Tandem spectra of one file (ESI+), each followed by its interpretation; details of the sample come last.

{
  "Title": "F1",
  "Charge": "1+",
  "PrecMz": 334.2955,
  "ions": [[75.044, 363], [85.101, 580, "C6H13+"], [103.039, 5302, "C4H7O3+"], [117.055, 9999, "C5H9O3+"], [135.065, 8256, "C5H11O4+ (loss of C13H29N)"], [317.269, 471, "C18H37O4+ (loss of NH3)"]]
}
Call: Ion formula C18H40NO4+; adduct and structure open. tR 684 s.

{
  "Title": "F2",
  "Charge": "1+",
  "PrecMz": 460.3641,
  "ions": [[81.070, 2203, "C6H9+"], [83.049, 827, "C5H7O+"], [83.086, 2199, "C6H11+"], [93.070, 1521, "C7H9+"], [95.085, 2296, "C7H11+"], [97.065, 716, "C6H9O+"], [97.101, 2240, "C7H13+"], [101.023, 772, "C4H5O3+"], [101.060, 5556, "C5H9O2+"], [107.085, 705, "C8H11+"], [109.101, 2030, "C8H13+"], [111.044, 9999, "C6H7O2+"], [111.081, 2262, "C7H11O+"], [111.117, 2715, "C8H15+"], [115.075, 773, "C6H11O2+"], [125.096, 1911, "C8H13O+"], [129.055, 7275, "C6H9O3+"], [135.117, 3225, "C10H15+"], [143.071, 3711, "C7H11O3+"], [143.107, 779, "C8H15O2+"], [147.066, 6723, "C6H11O4+"], [147.116, 735, "C11H15+"], [153.128, 6410, "C10H17O+"], [157.123, 651, "C9H17O2+"], [161.081, 3952, "C7H13O4+"], [171.138, 2422, "C10H19O2+"], [175.096, 2292, "C8H15O4+"], [185.154, 4087, "C11H21O2+"], [189.113, 1904, "C9H17O4+"], [203.128, 736, "C10H19O4+"], [277.216, 817], [281.175, 1402], [295.226, 2676], [299.185, 2398], [331.211, 1737, "C17H31O6+ (loss of C8H19N)"], [447.347, 781]]
}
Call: Likely formula C25H46O6 ([M+NH4]+, ion C25H50NO6+). Class: Fatty Acyls. tR 687 s.

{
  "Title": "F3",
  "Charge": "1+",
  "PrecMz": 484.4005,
  "ions": [[81.070, 3213, "C6H9+"], [83.086, 2267, "C6H11+"], [85.065, 359], [93.070, 729, "C7H9+"], [95.086, 5317, "C7H11+"], [97.065, 787, "C6H9O+"], [97.101, 1763, "C7H13+"], [107.086, 1192, "C8H11+"], [109.101, 4233, "C8H13+"], [111.081, 433, "C7H11O+"], [111.117, 875, "C8H15+"], [119.085, 1520, "C9H11+"], [121.101, 859, "C9H13+"], [123.117, 1565, "C9H15+"], [133.101, 2226, "C10H13+"], [135.117, 959, "C10H15+"], [137.096, 769, "C9H13O+"], [147.117, 1215, "C11H15+"], [149.133, 454, "C11H17+"], [151.148, 400], [155.107, 410, "C9H15O2+"], [172.134, 1175, "C9H18NO2+"], [173.118, 1418, "C9H17O3+"], [175.148, 5331, "C13H19+"], [179.179, 686, "C13H23+"], [189.164, 3159, "C14H21+"], [193.159, 4550, "C13H21O+"], [197.190, 4025, "C13H25O+"], [207.175, 2517, "C14H23O+"], [210.186, 1213, "C13H24NO+"], [211.169, 2204, "C13H23O2+"], [225.185, 4191, "C14H25O2+"], [228.196, 9999, "C13H26NO2+"], [229.180, 977, "C13H25O3+"], [244.227, 355], [447.346, 395]]
}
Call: Best ion formula, uncertain: C28H54NO5+. tR 689 s.

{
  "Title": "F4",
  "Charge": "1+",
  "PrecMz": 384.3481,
  "ions": [[81.070, 1312, "C6H9+"], [83.086, 2210, "C6H11+"], [85.101, 471, "C6H13+"], [92.053, 696], [93.070, 307], [95.086, 2493, "C7H11+"], [97.065, 653, "C6H9O+"], [97.101, 2295, "C7H13+"], [100.076, 445, "C5H10NO+"], [107.086, 596, "C8H11+"], [109.101, 697, "C8H13+"], [111.080, 668, "C7H11O+"], [111.117, 571, "C8H15+"], [114.092, 4114, "C6H12NO+"], [121.102, 950, "C9H13+"], [123.117, 392], [125.096, 508, "C8H13O+"], [125.133, 480, "C9H17+"], [128.107, 355], [135.117, 1669, "C10H15+"], [142.123, 420, "C8H16NO+"], [146.117, 673, "C7H16NO2+"], [149.133, 731, "C11H17+"], [156.103, 408, "C8H14NO2+"], [226.217, 471, "C14H28NO+ (loss of C9H18O2)"], [246.997, 367], [303.306, 1905, "C22H39+ (loss of CH7NO3)"], [321.316, 2982, "C22H41O+ (loss of CH5NO2)"], [338.342, 9999, "C22H44NO+ (loss of CH2O2)"]]
}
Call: Likely formula C23H45NO3 ([M+H]+, ion C23H46NO3+). tR 689 s.

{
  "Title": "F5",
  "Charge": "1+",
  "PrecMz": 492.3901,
  "ions": [[83.049, 426, "C5H7O+"], [85.101, 329], [89.060, 343], [111.044, 1887, "C6H7O2+"], [115.076, 1296, "C6H11O2+"], [129.055, 762, "C6H9O3+"], [133.086, 475], [143.071, 1236, "C7H11O3+"], [155.070, 3664, "C8H11O3+"], [161.081, 1474, "C7H13O4+"], [162.085, 340], [173.081, 1083, "C8H13O4+"], [187.097, 9999, "C9H15O4+"], [261.133, 4604, "C12H21O6+"], [293.158, 530]]
}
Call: Likely formula C26H50O7 ([M+NH4]+, ion C26H54NO7+). tR 690 s.

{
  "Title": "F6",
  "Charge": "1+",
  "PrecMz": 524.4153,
  "ions": [[85.101, 941, "C6H13+"], [89.060, 2046], [97.101, 392], [117.055, 9999, "C5H9O3+"], [133.086, 673], [161.081, 1127, "C7H13O4+"], [285.281, 330], [311.170, 589, "C13H27O8+"], [524.416, 595, "C27H58NO8+ precursor"]]
}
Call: Likely formula C27H54O8 ([M+NH4]+, ion C27H58NO8+). Class: Carboxylic acids and derivatives. tR 691 s.
Ranked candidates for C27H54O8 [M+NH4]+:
- 21% CCCCCCCCCCCCCCOCCOCCOCCOCCOCCOCC(=O)OC (in silico)
- 79% other

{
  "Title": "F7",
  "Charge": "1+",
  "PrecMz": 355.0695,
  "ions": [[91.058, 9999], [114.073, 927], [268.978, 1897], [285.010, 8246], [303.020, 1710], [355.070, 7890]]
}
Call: No confident match or formula. tR 691 s.

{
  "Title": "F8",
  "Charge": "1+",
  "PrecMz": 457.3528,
  "ions": [[83.049, 846, "C5H7O+"], [101.060, 5786, "C5H9O2+"], [111.044, 5776, "C6H7O2+"], [111.117, 7919, "C8H15+"], [129.055, 8651, "C6H9O3+"], [147.065, 9999, "C6H11O4+"], [199.169, 568, "C12H23O2+"], [241.180, 344], [259.190, 526, "C14H27O4+ (loss of C12H22O2)"], [447.347, 501]]
}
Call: Likely formula C26H48O6 ([M+H]+, ion C26H49O6+). Class: Fatty Acyls. tR 702 s.

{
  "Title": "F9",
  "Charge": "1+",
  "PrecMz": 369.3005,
  "ions": [[83.049, 889, "C5H7O+"], [83.086, 308], [101.060, 7050, "C5H9O2+"], [111.044, 6669, "C6H7O2+"], [111.117, 9706, "C8H15+"], [129.055, 9862, "C6H9O3+"], [147.065, 9999, "C6H11O4+"]]
}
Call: Ion formula C22H41O4+; adduct and structure open. Class: Fatty Acyls. tR 703 s.

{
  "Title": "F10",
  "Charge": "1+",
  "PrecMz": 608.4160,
  "ions": [[81.070, 3906, "C6H9+"], [83.086, 3064, "C6H11+"], [93.070, 815, "C7H9+"], [95.086, 6015, "C7H11+"], [97.101, 1189, "C7H13+"], [107.086, 2109, "C8H11+"], [109.101, 6054, "C8H13+"], [116.071, 1348, "C5H10NO2+"], [119.085, 877, "C9H11+"], [121.101, 2898, "C9H13+"], [123.117, 1692, "C9H15+"], [127.112, 1144, "C8H15O+"], [133.101, 1297, "C10H13+"], [135.117, 1042, "C10H15+"], [137.097, 920, "C9H13O+"], [147.117, 925, "C11H15+"], [149.132, 1254, "C11H17+"], [155.107, 5234, "C9H15O2+"], [161.132, 1085, "C12H17+"], [163.148, 977, "C12H19+"], [165.164, 2378, "C12H21+"], [167.107, 770, "C10H15O2+"], [177.127, 847, "C12H17O+"], [183.174, 3476, "C12H23O+"], [219.211, 1319, "C16H27+"], [237.221, 1943, "C16H29O+"], [247.242, 2173, "C18H31+"], [257.226, 793, "C19H29+"], [275.237, 3554, "C19H31O+"], [293.247, 5507, "C19H33O2+"], [316.176, 9999, "C15H26NO6+"], [362.306, 5019, "C23H40NO2+"], [390.301, 1064, "C24H40NO3+"], [426.249, 1752, "C22H36NO7+ (loss of C12H22O)"], [590.405, 1030, "C34H56NO7+ (loss of H2O)"], [608.415, 7255, "C34H58NO8+ precursor"]]
}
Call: Ion formula C34H58NO8+; adduct and structure open. tR 703 s.

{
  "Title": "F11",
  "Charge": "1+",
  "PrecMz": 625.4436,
  "ions": [[81.070, 1616, "C6H9+"], [83.086, 1860, "C6H11+"], [93.070, 345], [95.086, 3774, "C7H11+"], [97.101, 467, "C7H13+"], [101.096, 317], [105.070, 379], [107.086, 553, "C8H11+"], [109.101, 2462, "C8H13+"], [119.086, 312], [121.101, 1626, "C9H13+"], [123.117, 534, "C9H15+"], [133.101, 732, "C10H13+"], [135.117, 502, "C10H15+"], [139.111, 366], [145.102, 307], [149.133, 320], [151.112, 412, "C10H15O+"], [155.107, 3042, "C9H15O2+"], [159.065, 558, "C7H11O4+"], [165.164, 1814, "C12H21+"], [177.129, 366], [180.138, 442, "C11H18NO+"], [183.175, 1688, "C12H23O+"], [205.123, 367], [219.211, 630, "C16H27+"], [237.221, 675, "C16H29O+"], [247.242, 709, "C18H31+"], [275.237, 1262, "C19H31O+"], [293.247, 3591], [316.175, 6176, "C15H26NO6+"], [362.305, 2900, "C23H40NO2+"], [426.248, 1417, "C22H36NO7+ (loss of C12H25NO)"], [456.278, 336], [513.684, 348], [608.416, 9999, "C34H58NO8+ (loss of NH3)"]]
}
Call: Likely formula C34H57NO8 ([M+NH4]+, ion C34H61N2O8+). tR 704 s.

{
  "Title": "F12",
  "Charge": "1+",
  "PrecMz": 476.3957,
  "ions": [[81.070, 696, "C6H9+"], [83.049, 1409, "C5H7O+"], [83.086, 341], [89.060, 1472], [95.086, 317], [97.101, 320], [101.060, 7543, "C5H9O2+"], [107.070, 659, "C4H11O3+"], [111.044, 8764, "C6H7O2+"], [111.117, 696, "C8H15+"], [115.075, 1969, "C6H11O2+"], [129.055, 9999, "C6H9O3+"], [147.065, 9433, "C6H11O4+"], [147.102, 3576, "C7H15O3+"], [155.070, 3230, "C8H11O3+"], [173.081, 6367, "C8H13O4+"], [199.097, 650, "C10H15O4+"], [217.107, 9989, "C10H17O5+"], [219.196, 361], [229.144, 345], [241.180, 726, "C14H25O3+"], [285.206, 4231], [299.259, 346], [327.251, 305], [347.243, 356], [447.347, 934]]
}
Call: Likely formula C26H50O6 ([M+NH4]+, ion C26H54NO6+). tR 706 s.

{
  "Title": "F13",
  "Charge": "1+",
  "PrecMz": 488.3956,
  "ions": [[81.070, 1035, "C6H9+"], [83.049, 1394, "C5H7O+"], [83.086, 825, "C6H11+"], [85.065, 477, "C5H9O+"], [93.070, 619, "C7H9+"], [95.086, 796, "C7H11+"], [97.065, 660, "C6H9O+"], [97.101, 939, "C7H13+"], [101.060, 5971, "C5H9O2+"], [107.086, 988, "C8H11+"], [109.101, 985, "C8H13+"], [111.044, 9999, "C6H7O2+"], [111.117, 756, "C8H15+"], [115.075, 1179, "C6H11O2+"], [121.101, 1016, "C9H13+"], [123.117, 659, "C9H15+"], [125.096, 922, "C8H13O+"], [129.055, 8769, "C6H9O3+"], [135.116, 459, "C10H15+"], [143.070, 1938, "C7H11O3+"], [147.065, 6547, "C6H11O4+"], [161.081, 2325, "C7H13O4+"], [163.148, 3855, "C12H19+"], [171.138, 2265, "C10H19O2+"], [181.159, 3322, "C12H21O+"], [199.169, 2851, "C12H23O2+"], [203.128, 2607, "C10H19O4+"], [213.185, 1592, "C13H25O2+"], [231.195, 825, "C13H27O3+"], [271.226, 498, "C16H31O3+"], [309.207, 1201], [327.216, 1787], [341.232, 788], [359.243, 937, "C19H35O6+ (loss of C8H19N)"], [447.347, 669], [448.349, 328]]
}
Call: Likely formula C27H50O6 ([M+NH4]+, ion C27H54NO6+). tR 708 s.

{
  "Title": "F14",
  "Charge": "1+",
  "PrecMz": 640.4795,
  "ions": [[83.049, 392], [89.060, 622], [101.060, 2068, "C5H9O2+"], [111.044, 2189, "C6H7O2+"], [121.065, 506, "C8H9O+"], [129.055, 2224, "C6H9O3+"], [133.086, 466], [147.065, 2085, "C6H11O4+"], [155.070, 1770, "C8H11O3+"], [165.091, 515, "C10H13O2+"], [173.081, 2607, "C8H13O4+"], [271.154, 976, "C14H23O5+"], [277.216, 693, "C18H29O2+"], [285.206, 9999, "C16H29O4+"], [293.174, 715, "C17H25O4+"], [381.191, 801], [405.266, 329], [493.315, 1701], [640.477, 338, "C36H66NO8+ precursor"]]
}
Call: Likely formula C36H62O8 ([M+NH4]+, ion C36H66NO8+). Class: Benzene and substituted derivatives. tR 713 s.

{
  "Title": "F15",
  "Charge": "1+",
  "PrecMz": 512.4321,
  "ions": [[81.070, 4421, "C6H9+"], [83.086, 898, "C6H11+"], [85.065, 2546, "C5H9O+"], [90.055, 464], [93.070, 488, "C7H9+"], [95.086, 4765, "C7H11+"], [97.101, 2309, "C7H13+"], [109.102, 3886, "C8H13+"], [111.117, 529, "C8H15+"], [119.085, 919, "C9H11+"], [121.101, 859, "C9H13+"], [123.117, 1151, "C9H15+"], [125.096, 747, "C8H13O+"], [133.086, 523], [133.101, 1122, "C10H13+"], [135.117, 1121, "C10H15+"], [143.106, 530, "C8H15O2+"], [147.117, 3481, "C11H15+"], [155.000, 625], [163.829, 521], [165.127, 3381, "C11H17O+"], [175.148, 2822, "C13H19+"], [183.138, 1360, "C11H19O2+"], [188.967, 527], [193.159, 4008, "C13H21O+"], [200.165, 9999, "C11H22NO2+"], [208.939, 542], [211.170, 760, "C13H23O2+"], [216.234, 533], [228.196, 7572, "C13H26NO2+"], [250.795, 577], [281.249, 654, "C18H33O2+"], [287.869, 576], [342.934, 659]]
}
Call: Ion formula C30H58NO5+; adduct and structure open. tR 715 s.

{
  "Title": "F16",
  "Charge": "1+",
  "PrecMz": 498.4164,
  "ions": [[81.070, 5336, "C6H9+"], [83.086, 3174, "C6H11+"], [91.054, 1756, "C7H7+"], [93.070, 4550, "C7H9+"], [95.086, 4187, "C7H11+"], [97.065, 773, "C6H9O+"], [97.101, 3803, "C7H13+"], [105.070, 2030, "C8H9+"], [107.086, 3340, "C8H11+"], [109.101, 5815, "C8H13+"], [111.080, 1003, "C7H11O+"], [111.117, 1833, "C8H15+"], [119.086, 1396, "C9H11+"], [121.101, 2025, "C9H13+"], [123.117, 3952, "C9H15+"], [125.096, 788, "C8H13O+"], [133.101, 9999, "C10H13+"], [135.117, 1587, "C10H15+"], [137.132, 1104, "C10H17+"], [141.127, 749, "C9H17O+"], [147.117, 1351, "C11H15+"], [149.133, 760, "C11H17+"], [151.112, 7255, "C10H15O+"], [161.133, 1406, "C12H17+"], [163.148, 1249, "C12H19+"], [169.122, 1814, "C10H17O2+"], [175.148, 1514, "C13H19+"], [179.180, 870, "C13H23+"], [187.133, 1154, "C10H19O3+"], [199.170, 750, "C12H23O2+"], [245.226, 3925, "C18H29+"], [263.237, 4367, "C18H31O+"], [281.247, 1561, "C18H33O2+"], [299.258, 3801, "C18H35O3+ (loss of C11H21NO2)"], [313.273, 828, "C19H37O3+ (loss of C10H19NO2)"], [481.389, 6889, "C29H53O5+ (loss of NH3)"]]
}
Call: Likely formula C29H52O5 ([M+NH4]+, ion C29H56NO5+). tR 717 s.

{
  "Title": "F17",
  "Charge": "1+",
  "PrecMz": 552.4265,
  "ions": [[83.049, 1115, "C5H7O+"], [83.086, 314], [89.060, 597], [93.070, 343], [97.102, 479, "C7H13+"], [101.060, 6845, "C5H9O2+"], [109.101, 480, "C8H13+"], [111.044, 7851, "C6H7O2+"], [119.086, 328], [121.065, 1243, "C8H9O+"], [125.097, 531, "C8H13O+"], [129.055, 9999, "C6H9O3+"], [135.080, 385], [137.096, 321], [147.065, 8197, "C6H11O4+"], [155.071, 1431, "C8H11O3+"], [165.091, 1196, "C10H13O2+"], [173.081, 2030, "C8H13O4+"], [183.102, 1648, "C10H15O3+"], [185.097, 401, "C13H13O+"], [203.127, 2556, "C10H19O4+"], [241.180, 406, "C14H25O3+"], [247.133, 2612, "C15H19O3+"], [275.127, 648, "C16H19O4+"], [277.217, 457, "C18H29O2+"], [285.206, 1771, "C16H29O4+"], [293.139, 9086, "C16H21O5+"], [299.201, 576, "C20H27O2+"], [311.150, 366], [359.259, 534], [365.231, 349], [405.266, 2308], [423.272, 1825], [447.347, 643, "C28H47O4+ (loss of C4H11NO2)"]]
}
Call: Best ion formula, uncertain: C32H58NO6+. tR 720 s.

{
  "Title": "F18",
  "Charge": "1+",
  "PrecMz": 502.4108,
  "ions": [[81.070, 5371, "C6H9+"], [83.086, 3628, "C6H11+"], [85.101, 580, "C6H13+"], [93.070, 749, "C7H9+"], [95.086, 6742, "C7H11+"], [97.101, 4775, "C7H13+"], [105.070, 627, "C8H9+"], [107.086, 643, "C8H11+"], [109.101, 3955, "C8H13+"], [111.044, 1096, "C6H7O2+"], [111.117, 3335, "C8H15+"], [119.085, 1736, "C9H11+"], [121.102, 2054, "C9H13+"], [123.117, 3676, "C9H15+"], [125.133, 654, "C9H17+"], [127.112, 606, "C8H15O+"], [129.055, 1070, "C6H9O3+"], [133.102, 903, "C10H13+"], [135.117, 994, "C10H15+"], [137.096, 872, "C9H13O+"], [141.127, 1861, "C9H17O+"], [147.117, 832, "C11H15+"], [149.133, 1782, "C11H17+"], [151.112, 1031, "C10H15O+"], [155.143, 2079, "C10H19O+"], [159.102, 1660, "C8H15O3+"], [173.117, 1628, "C9H17O3+"], [175.149, 773, "C13H19+"], [185.154, 9999, "C11H21O2+"], [189.164, 1730, "C14H21+"], [217.197, 852], [245.227, 4489, "C18H29+"], [263.238, 3615, "C18H31O+"], [281.248, 2846, "C18H33O2+"], [299.258, 8778, "C18H35O3+"], [313.274, 2846, "C19H37O3+ (loss of C9H19NO3)"]]
}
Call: Best ion formula, uncertain: C28H56NO6+. tR 729 s.

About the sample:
Source given for the study: environmental samples
Mass spectrometer: Q Exactive
Setting: coral reef, Moorea
Extract: solid-phase extraction (PPL)
Material: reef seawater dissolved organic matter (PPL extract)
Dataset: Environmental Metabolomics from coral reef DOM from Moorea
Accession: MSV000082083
